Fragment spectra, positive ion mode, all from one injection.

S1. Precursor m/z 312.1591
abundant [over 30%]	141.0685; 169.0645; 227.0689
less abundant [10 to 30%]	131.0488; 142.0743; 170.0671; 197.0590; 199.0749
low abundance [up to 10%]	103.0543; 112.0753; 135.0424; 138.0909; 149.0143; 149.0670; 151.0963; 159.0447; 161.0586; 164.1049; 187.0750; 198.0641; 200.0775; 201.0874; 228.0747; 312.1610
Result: Ion formula C19H22NO3+; adduct and structure open. Likely class: Benzodioxoles. Estimated probability 1.00. RT 442 s.
Peak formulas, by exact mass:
- 312.1610 = C19H22NO3+ (precursor)
- 227.0689 = C14H11O3+ (loss of C5H11N)
- 199.0749 = C13H11O2+
- 197.0590 = C13H9O2+
- 169.0645 = C12H9O+
- 161.0586 = C10H9O2+
- 138.0909 = C8H12NO+
- 131.0488 = C9H7O+
- 112.0753 = C6H10NO+
- 103.0543 = C8H7+

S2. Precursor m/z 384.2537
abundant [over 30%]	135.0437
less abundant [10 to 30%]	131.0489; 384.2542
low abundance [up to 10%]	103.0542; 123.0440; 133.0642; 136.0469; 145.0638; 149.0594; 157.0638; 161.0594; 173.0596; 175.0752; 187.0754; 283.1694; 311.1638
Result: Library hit: guineensine; C24H33NO3; [M+H]+; CC(C)CNC(=O)C=CC=CCCCCCCC=Cc1ccc2c(c1)OCO2. The spectrum does not place double bonds or branches. (Organoheterocyclic compounds / Benzodioxoles). RT 480 s.
Peak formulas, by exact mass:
- 384.2542 = C24H34NO3+ (precursor)
- 283.1694 = C19H23O2+
- 187.0754 = C12H11O2+
- 175.0752 = C11H11O2+
- 173.0596 = C11H9O2+
- 161.0594 = C10H9O2+
- 157.0638 = C11H9O+
- 149.0594 = C9H9O2+
- 145.0638 = C10H9O+
- 135.0437 = C8H7O2+
- 133.0642 = C9H9O+
- 131.0489 = C9H7O+
- 123.0440 = C7H7O2+
- 103.0542 = C8H7+

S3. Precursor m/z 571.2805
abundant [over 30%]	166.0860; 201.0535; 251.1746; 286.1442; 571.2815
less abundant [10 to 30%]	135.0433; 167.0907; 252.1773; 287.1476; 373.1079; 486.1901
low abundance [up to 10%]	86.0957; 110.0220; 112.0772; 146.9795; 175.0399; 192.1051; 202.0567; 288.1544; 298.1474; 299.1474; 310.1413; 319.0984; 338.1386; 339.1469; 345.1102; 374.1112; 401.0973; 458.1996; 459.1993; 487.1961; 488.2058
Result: Ion formula C34H39N2O6+; adduct and structure open. Likely class: Benzodioxoles. Estimated probability 0.97. RT 445 s.
Peak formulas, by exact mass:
- 571.2815 = C34H39N2O6+ (precursor)
- 486.1901 = C29H28NO6+ (loss of C5H11N)
- 373.1079 = C23H17O5+
- 338.1386 = C20H20NO4+
- 310.1413 = C19H20NO3+
- 286.1442 = C17H20NO3+
- 251.1746 = C14H23N2O2+
- 201.0535 = C12H9O3+
- 166.0860 = C9H12NO2+
- 135.0433 = C8H7O2+
- 86.0957 = C5H12N+

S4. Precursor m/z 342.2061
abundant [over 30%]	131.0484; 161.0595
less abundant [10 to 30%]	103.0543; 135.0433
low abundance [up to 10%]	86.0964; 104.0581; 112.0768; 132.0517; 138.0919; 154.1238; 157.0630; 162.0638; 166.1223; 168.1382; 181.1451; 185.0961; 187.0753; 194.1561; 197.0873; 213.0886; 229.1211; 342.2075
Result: Ion formula C21H28NO3+; adduct and structure open. Likely class: Benzodioxoles. Estimated probability 1.00. RT 427 s.
Peak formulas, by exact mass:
- 342.2075 = C21H28NO3+ (precursor)
- 187.0753 = C12H11O2+
- 166.1223 = C10H16NO+
- 161.0595 = C10H9O2+
- 135.0433 = C8H7O2+
- 131.0484 = C9H7O+
- 103.0543 = C8H7+
- 86.0964 = C5H12N+

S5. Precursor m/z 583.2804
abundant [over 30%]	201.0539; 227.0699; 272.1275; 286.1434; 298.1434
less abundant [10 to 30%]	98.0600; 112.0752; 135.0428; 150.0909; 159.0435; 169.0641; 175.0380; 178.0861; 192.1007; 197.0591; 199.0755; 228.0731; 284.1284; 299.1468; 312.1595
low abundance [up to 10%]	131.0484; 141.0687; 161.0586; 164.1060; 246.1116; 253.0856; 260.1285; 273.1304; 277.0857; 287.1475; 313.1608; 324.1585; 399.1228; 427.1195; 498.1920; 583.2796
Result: Ion C35H39N2O6+, likely [M+H]+ of C35H38N2O6; structure open. Likely class: Benzodioxoles. Estimated probability 0.92. RT 421 s.
Peak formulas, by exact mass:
- 583.2796 = C35H39N2O6+ (precursor)
- 399.1228 = C25H19O5+
- 324.1585 = C20H22NO3+
- 312.1595 = C19H22NO3+
- 298.1434 = C18H20NO3+
- 286.1434 = C17H20NO3+
- 284.1284 = C17H18NO3+
- 277.0857 = C18H13O3+
- 272.1275 = C16H18NO3+
- 260.1285 = C15H18NO3+
- 253.0856 = C16H13O3+
- 246.1116 = C14H16NO3+
- 227.0699 = C14H11O3+
- 201.0539 = C12H9O3+
- 199.0755 = C13H11O2+
- 197.0591 = C13H9O2+
- 192.1007 = C11H14NO2+
- 178.0861 = C10H12NO2+
- 175.0380 = C10H7O3+
- 169.0641 = C12H9O+
- 164.1060 = C10H14NO+
- 161.0586 = C10H9O2+
- 159.0435 = C10H7O2+
- 150.0909 = C9H12NO+
- 141.0687 = C11H9+
- 135.0428 = C8H7O2+
- 131.0484 = C9H7O+
- 112.0752 = C6H10NO+
- 98.0600 = C5H8NO+

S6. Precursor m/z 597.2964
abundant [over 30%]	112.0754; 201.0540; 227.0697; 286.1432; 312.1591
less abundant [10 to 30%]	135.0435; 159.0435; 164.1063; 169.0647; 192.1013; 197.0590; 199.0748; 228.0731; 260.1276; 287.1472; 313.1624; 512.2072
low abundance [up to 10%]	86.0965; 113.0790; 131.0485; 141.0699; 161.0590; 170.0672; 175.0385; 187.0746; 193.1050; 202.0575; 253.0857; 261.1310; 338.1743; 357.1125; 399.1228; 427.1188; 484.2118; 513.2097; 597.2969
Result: Ion C36H41N2O6+, likely [M+H]+ of C36H40N2O6; structure open. Likely class: Benzodioxoles. Estimated probability 0.98. RT 441 s.
Structure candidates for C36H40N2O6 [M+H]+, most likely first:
- 7% O=C(C1C=CC(C=Cc2ccc3c(c2)OCO3)C(C=Cc2ccc3c(c2)OCO3)C1C(=O)N1CCCCC1)N1CCCCC1
- 5% Pipercyclobutanamide B, O=C(C=CC1C(C=CC=Cc2ccc3c(c2)OCO3)C(C(=O)N2CCCCC2)C1c1ccc2c(c1)OCO2)N1CCCCC1
- 4% O=C(C=CC1C(C=Cc2ccc3c(c2)OCO3)C(C=Cc2ccc3c(c2)OCO3)C1C(=O)N1CCCCC1)N1CCCCC1
- 4% O=C(C=CC1C(C=Cc2ccc3c(c2)OCO3)C(C=CC(=O)N2CCCCC2)C1c1ccc2c(c1)OCO2)N1CCCCC1 (in silico)
- 80% not listed
Peak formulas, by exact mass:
- 597.2969 = C36H41N2O6+ (precursor)
- 512.2072 = C31H30NO6+ (loss of C5H11N)
- 399.1228 = C25H19O5+
- 338.1743 = C21H24NO3+
- 312.1591 = C19H22NO3+
- 286.1432 = C17H20NO3+
- 260.1276 = C15H18NO3+
- 253.0857 = C16H13O3+
- 227.0697 = C14H11O3+
- 201.0540 = C12H9O3+
- 199.0748 = C13H11O2+
- 197.0590 = C13H9O2+
- 192.1013 = C11H14NO2+
- 175.0385 = C10H7O3+
- 169.0647 = C12H9O+
- 164.1063 = C10H14NO+
- 161.0590 = C10H9O2+
- 159.0435 = C10H7O2+
- 141.0699 = C11H9+
- 135.0435 = C8H7O2+
- 131.0485 = C9H7O+
- 112.0754 = C6H10NO+
- 86.0965 = C5H12N+

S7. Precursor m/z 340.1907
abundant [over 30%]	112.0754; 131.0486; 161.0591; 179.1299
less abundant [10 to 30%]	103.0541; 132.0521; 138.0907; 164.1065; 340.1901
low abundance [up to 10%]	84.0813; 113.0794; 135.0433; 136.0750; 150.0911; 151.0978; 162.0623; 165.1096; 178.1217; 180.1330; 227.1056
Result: Ion formula C21H26NO3+; adduct and structure open. Estimated probability 0.99. RT 422 s.
Peak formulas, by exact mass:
- 340.1901 = C21H26NO3+ (precursor)
- 179.1299 = C11H17NO+•
- 178.1217 = C11H16NO+
- 164.1065 = C10H14NO+
- 161.0591 = C10H9O2+
- 138.0907 = C8H12NO+
- 131.0486 = C9H7O+
- 112.0754 = C6H10NO+
- 103.0541 = C8H7+
- 84.0813 = C5H10N+

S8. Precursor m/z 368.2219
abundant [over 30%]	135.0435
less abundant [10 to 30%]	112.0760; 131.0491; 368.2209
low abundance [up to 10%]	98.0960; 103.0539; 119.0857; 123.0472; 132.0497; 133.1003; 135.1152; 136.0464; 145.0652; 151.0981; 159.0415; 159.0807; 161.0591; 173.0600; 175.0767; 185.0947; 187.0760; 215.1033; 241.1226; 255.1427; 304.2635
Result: Ion formula C23H30NO3+; adduct and structure open. Likely class: Benzodioxoles. Estimated probability 0.99. RT 461 s.
Peak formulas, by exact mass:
- 368.2209 = C23H30NO3+ (precursor)
- 161.0591 = C10H9O2+
- 145.0652 = C10H9O+
- 135.0435 = C8H7O2+
- 131.0491 = C9H7O+
- 119.0857 = C9H11+
- 112.0760 = C6H10NO+

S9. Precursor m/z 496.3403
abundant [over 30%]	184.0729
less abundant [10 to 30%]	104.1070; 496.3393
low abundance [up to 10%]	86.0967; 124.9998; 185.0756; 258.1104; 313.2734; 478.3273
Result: LPC 16:0, C24H50NO7P, [M+H]+; lysophosphatidylcholine by its class-specific fragments. Branching and the place of the chain on the backbone are not determined. RT 422 s.
Peak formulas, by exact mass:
- 496.3393 = C24H51NO7P+ (precursor)
- 313.2734 = C19H37O3+
- 184.0729 = C5H15NO4P+
- 124.9998 = C2H6O4P+
- 104.1070 = C5H14NO+
- 86.0967 = C5H12N+

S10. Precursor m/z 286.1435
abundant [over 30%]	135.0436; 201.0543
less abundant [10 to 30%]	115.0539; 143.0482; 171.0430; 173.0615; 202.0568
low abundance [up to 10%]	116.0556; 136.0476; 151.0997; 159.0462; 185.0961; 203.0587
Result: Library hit: Piperine; C17H19NO3; [M+H]+; O=C(C=CC=Cc1ccc2c(c1)OCO2)N1CCCCC1. RT 446 s.
Peak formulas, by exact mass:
- 201.0543 = C12H9O3+ from *C(=O)C=CC=Cc1ccc2c(c1)OCO2
- 171.0430 = C11H7O2+
- 143.0482 = C10H7O+
- 135.0436 = C8H7O2+
- 115.0539 = C9H7+

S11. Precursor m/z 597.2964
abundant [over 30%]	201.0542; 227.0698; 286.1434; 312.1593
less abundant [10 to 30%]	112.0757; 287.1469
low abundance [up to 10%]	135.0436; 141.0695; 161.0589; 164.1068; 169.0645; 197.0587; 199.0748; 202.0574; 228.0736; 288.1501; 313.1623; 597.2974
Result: Ion formula C36H41N2O6+; adduct and structure open. Likely class: Benzodioxoles. Estimated probability 0.98. RT 423 s.
Peak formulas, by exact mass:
- 597.2974 = C36H41N2O6+ (precursor)
- 312.1593 = C19H22NO3+
- 286.1434 = C17H20NO3+
- 227.0698 = C14H11O3+
- 201.0542 = C12H9O3+
- 199.0748 = C13H11O2+
- 197.0587 = C13H9O2+
- 169.0645 = C12H9O+
- 135.0436 = C8H7O2+
- 112.0757 = C6H10NO+

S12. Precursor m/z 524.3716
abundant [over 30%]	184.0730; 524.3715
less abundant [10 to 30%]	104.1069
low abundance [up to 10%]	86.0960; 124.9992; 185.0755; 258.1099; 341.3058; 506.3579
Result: Level 3: LPC 18:0 | C26H54NO7P | [M+H]+. The spectrum gives chain length, not branching or attachment site. RT 458 s.
Peak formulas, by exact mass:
- 524.3715 = C26H55NO7P+ (precursor)
- 506.3579 = C26H53NO6P+ (loss of H2O)
- 341.3058 = C21H41O3+
- 184.0730 = C5H15NO4P+
- 124.9992 = C2H6O4P+
- 104.1069 = C5H14NO+

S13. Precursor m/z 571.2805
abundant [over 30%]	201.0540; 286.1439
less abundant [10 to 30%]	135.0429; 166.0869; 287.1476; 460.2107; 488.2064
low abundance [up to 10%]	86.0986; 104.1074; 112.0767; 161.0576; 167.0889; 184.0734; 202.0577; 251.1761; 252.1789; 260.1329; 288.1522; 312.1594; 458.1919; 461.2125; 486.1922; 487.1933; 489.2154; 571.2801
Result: Ion formula C34H39N2O6+; adduct and structure open. Likely class: Benzodioxoles. Estimated probability 1.00. RT 439 s.
Peak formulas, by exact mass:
- 571.2801 = C34H39N2O6+ (precursor)
- 488.2064 = C29H30NO6+ (loss of C5H9N)
- 460.2107 = C28H30NO5+
- 312.1594 = C19H22NO3+
- 286.1439 = C17H20NO3+
- 251.1761 = C14H23N2O2+
- 201.0540 = C12H9O3+
- 135.0429 = C8H7O2+

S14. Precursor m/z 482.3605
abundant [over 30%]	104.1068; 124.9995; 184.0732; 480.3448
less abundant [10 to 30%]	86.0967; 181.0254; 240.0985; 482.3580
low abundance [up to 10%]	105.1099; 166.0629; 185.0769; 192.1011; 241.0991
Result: C24H52NO6P, [M+H]+: LPC O-16:0 or an isomer (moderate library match). The spectrum gives chain length, not branching or attachment site. Belongs to ether lysophosphatidylcholine. RT 432 s.
Peak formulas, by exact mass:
- 482.3580 = C24H53NO6P+ (precursor)
- 184.0732 = C5H15NO4P+
- 166.0629 = C5H13NO3P+
- 124.9995 = C2H6O4P+
- 104.1068 = C5H14NO+
- 86.0967 = C5H12N+

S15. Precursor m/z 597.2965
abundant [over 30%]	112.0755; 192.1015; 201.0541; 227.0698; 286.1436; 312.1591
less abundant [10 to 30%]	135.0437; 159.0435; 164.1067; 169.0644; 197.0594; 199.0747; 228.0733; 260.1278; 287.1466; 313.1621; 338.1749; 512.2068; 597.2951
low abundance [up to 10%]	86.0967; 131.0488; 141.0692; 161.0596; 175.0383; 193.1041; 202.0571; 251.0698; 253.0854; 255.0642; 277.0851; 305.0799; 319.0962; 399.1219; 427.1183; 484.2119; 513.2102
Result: Ion C36H41N2O6+, likely [M+H]+ of C36H40N2O6; structure open. Likely class: Benzodioxoles. Estimated probability 0.98. RT 440 s.
Structure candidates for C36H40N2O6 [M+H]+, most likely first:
- 7% O=C(C1C=CC(C=Cc2ccc3c(c2)OCO3)C(C=Cc2ccc3c(c2)OCO3)C1C(=O)N1CCCCC1)N1CCCCC1
- 5% Pipercyclobutanamide B, O=C(C=CC1C(C=CC=Cc2ccc3c(c2)OCO3)C(C(=O)N2CCCCC2)C1c1ccc2c(c1)OCO2)N1CCCCC1
- 4% O=C(C=CC1C(C=Cc2ccc3c(c2)OCO3)C(C=Cc2ccc3c(c2)OCO3)C1C(=O)N1CCCCC1)N1CCCCC1
- 4% O=C(C=CC1C(C=Cc2ccc3c(c2)OCO3)C(C=CC(=O)N2CCCCC2)C1c1ccc2c(c1)OCO2)N1CCCCC1 (in silico)
- 80% not listed
Peak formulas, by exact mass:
- 597.2951 = C36H41N2O6+ (precursor)
- 512.2068 = C31H30NO6+ (loss of C5H11N)
- 484.2119 = C30H30NO5+
- 427.1183 = C26H19O6+
- 399.1219 = C25H19O5+
- 338.1749 = C21H24NO3+
- 319.0962 = C20H15O4+
- 312.1591 = C19H22NO3+
- 286.1436 = C17H20NO3+
- 277.0851 = C18H13O3+
- 260.1278 = C15H18NO3+
- 253.0854 = C16H13O3+
- 227.0698 = C14H11O3+
- 201.0541 = C12H9O3+
- 199.0747 = C13H11O2+
- 197.0594 = C13H9O2+
- 192.1015 = C11H14NO2+
- 175.0383 = C10H7O3+
- 169.0644 = C12H9O+
- 164.1067 = C10H14NO+
- 161.0596 = C10H9O2+
- 159.0435 = C10H7O2+
- 141.0692 = C11H9+
- 135.0437 = C8H7O2+
- 131.0488 = C9H7O+
- 112.0755 = C6H10NO+
- 86.0967 = C5H12N+

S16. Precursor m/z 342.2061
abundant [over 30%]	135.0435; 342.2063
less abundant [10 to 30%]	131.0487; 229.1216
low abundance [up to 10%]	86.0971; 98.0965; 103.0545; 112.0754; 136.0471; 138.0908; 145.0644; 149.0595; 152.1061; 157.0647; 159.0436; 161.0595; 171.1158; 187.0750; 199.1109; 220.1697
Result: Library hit: Pipernonaline; C21H27NO3; [M+H]+; O=C(C=CCCCCC=Cc1ccc2c(c1)OCO2)N1CCCCC1. Isomers are not excluded. Belongs to Benzodioxoles. RT 432 s.
Peak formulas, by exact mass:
- 342.2063 = C21H28NO3+ (precursor)
- 229.1216 = C15H17O2+ from *C=CCCCCC=Cc1ccc2c(c1)OCO2
- 220.1697 = C14H22NO+ from *C=CCCCCC=CC(=O)N1CCCCC1
- 199.1109 = C14H15O+
- 187.0750 = C12H11O2+
- 171.1158 = C13H15+
- 161.0595 = C10H9O2+ from *CC=Cc1ccc2c(c1)OCO2
- 159.0436 = C10H7O2+
- 157.0647 = C11H9O+
- 152.1061 = C9H14NO+ from *CC=CC(=O)N1CCCCC1
- 149.0595 = C9H9O2+ from *C=Cc1ccc2c(c1)OCO2
- 145.0644 = C10H9O+
- 138.0908 = C8H12NO+ from *C=CC(=O)N1CCCCC1
- 135.0435 = C8H7O2+
- 131.0487 = C9H7O+
- 112.0754 = C6H10NO+ from *C(=O)N1CCCCC1
- 103.0545 = C8H7+
- 98.0965 = C6H12N+
- 86.0971 = C5H12N+ from *N1CCCCC1

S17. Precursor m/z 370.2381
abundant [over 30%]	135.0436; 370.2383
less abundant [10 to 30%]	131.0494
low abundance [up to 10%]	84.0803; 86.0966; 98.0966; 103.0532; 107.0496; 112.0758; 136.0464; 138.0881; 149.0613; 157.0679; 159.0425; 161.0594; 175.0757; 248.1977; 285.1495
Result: Ion formula C23H32NO3+; adduct and structure open. Likely class: Benzodioxoles. Estimated probability 1.00. RT 472 s.
Peak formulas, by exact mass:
- 370.2383 = C23H32NO3+ (precursor)
- 161.0594 = C10H9O2+
- 135.0436 = C8H7O2+
- 131.0494 = C9H7O+
- 112.0758 = C6H10NO+
- 98.0966 = C6H12N+
- 86.0966 = C5H12N+

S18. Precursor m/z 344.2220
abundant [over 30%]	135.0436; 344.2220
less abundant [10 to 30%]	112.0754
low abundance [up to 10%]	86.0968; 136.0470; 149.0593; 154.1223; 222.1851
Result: [M+H]+, C21H29NO3, O=C(CCCCCCC=Cc1ccc2c(c1)OCO2)N1CCCCC1, Piperolein B [level 2] No standard was run, so an isomer is possible. RT 442 s.
Peak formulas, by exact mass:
- 344.2220 = C21H30NO3+ (precursor)
- 222.1851 = C14H24NO+ from *C=CCCCCCCC(=O)N1CCCCC1
- 154.1223 = C9H16NO+ from *CCCC(=O)N1CCCCC1
- 135.0436 = C8H7O2+
- 112.0754 = C6H10NO+ from *C(=O)N1CCCCC1
- 86.0968 = C5H12N+ from *N1CCCCC1

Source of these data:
Source given for the study: food metagenome
Acquired on: maXis
Study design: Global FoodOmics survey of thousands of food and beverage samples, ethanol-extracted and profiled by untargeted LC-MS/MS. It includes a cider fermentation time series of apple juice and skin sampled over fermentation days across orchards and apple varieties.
Extract: ethanol-water
Method: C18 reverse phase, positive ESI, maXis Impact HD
Material: food
Study: GFOP - Food - Plate1-26;28
